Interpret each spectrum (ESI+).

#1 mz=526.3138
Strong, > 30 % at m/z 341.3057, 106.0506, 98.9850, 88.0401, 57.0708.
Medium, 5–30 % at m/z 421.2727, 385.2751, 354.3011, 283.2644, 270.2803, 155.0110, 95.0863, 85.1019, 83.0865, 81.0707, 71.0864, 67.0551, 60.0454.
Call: [M+H]+ of LPS 18:0, C24H48NO9P. It comes off at 224 s.
Peaks:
  57.0708 C4H9+
  60.0454 C2H6NO+
  67.0551 C5H7+
  71.0864 C5H11+
  81.0707 C6H9+
  83.0865 C6H11+
  85.1019 C6H13+
  88.0401 C3H6NO2+
  95.0863 C7H11+
  98.9850 H4O4P+
  106.0506 C3H8NO3+
  155.0110 C3H8O5P+
  270.2803 C17H36NO+
  283.2644 C18H35O2+
  341.3057 C21H41O3+
  354.3011 C21H40NO3+
  385.2751 C18H42O6P+
  421.2727 C21H42O6P+

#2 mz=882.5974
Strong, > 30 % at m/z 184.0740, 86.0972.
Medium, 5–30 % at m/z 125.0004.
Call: phosphatidylcholine; PC 44:10; C52H84NO8P; [M+H]+. Only the total of carbons and double bonds is known. It comes off at 225 s.
Peaks:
  86.0972 C5H12N+
  125.0004 C2H6O4P+
  184.0740 C5H15NO4P+

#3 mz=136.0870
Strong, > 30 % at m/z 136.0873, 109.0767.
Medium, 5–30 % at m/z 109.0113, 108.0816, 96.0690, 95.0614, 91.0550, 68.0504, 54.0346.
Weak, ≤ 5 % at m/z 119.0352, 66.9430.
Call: Ion formula C7H10N3+; adduct and structure open. It comes off at 226 s.
Peaks:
  54.0346 C3H4N+
  68.0504 C4H6N+
  95.0614 C5H7N2+
  109.0767 C6H9N2+
  136.0873 C7H10N3+ precursor

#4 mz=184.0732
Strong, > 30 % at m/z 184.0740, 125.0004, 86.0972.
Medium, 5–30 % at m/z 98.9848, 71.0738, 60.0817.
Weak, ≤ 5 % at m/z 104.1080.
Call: Ion formula C5H15NO4P+; adduct and structure open. May be an in-source fragment. It comes off at 226 s.
Peaks:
  60.0817 C3H10N+
  86.0972 C5H12N+
  98.9848 H4O4P+
  104.1080 C5H14NO+
  125.0004 C2H6O4P+
  184.0740 C5H15NO4P+ precursor

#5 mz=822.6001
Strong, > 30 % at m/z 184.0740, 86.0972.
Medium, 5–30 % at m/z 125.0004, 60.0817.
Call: Ion formula C47H85NO8P+; adduct and structure open. It comes off at 227 s.
Peaks:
  60.0817 C3H10N+
  86.0972 C5H12N+
  125.0004 C2H6O4P+
  184.0740 C5H15NO4P+

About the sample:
Organism: Mus musculus
Mass spectrometer: Q Exactive Plus
Sample metadata: extract: methanol-water then dichloromethane-methanol; latitude and longitude as deposited: 35.19 N, 97.44 W; health: influenza; material: lung tissue; treatment: influenza A virus infection; method: C8 reverse phase, positive polarity, ddMS2, Q Exactive Plus
Project: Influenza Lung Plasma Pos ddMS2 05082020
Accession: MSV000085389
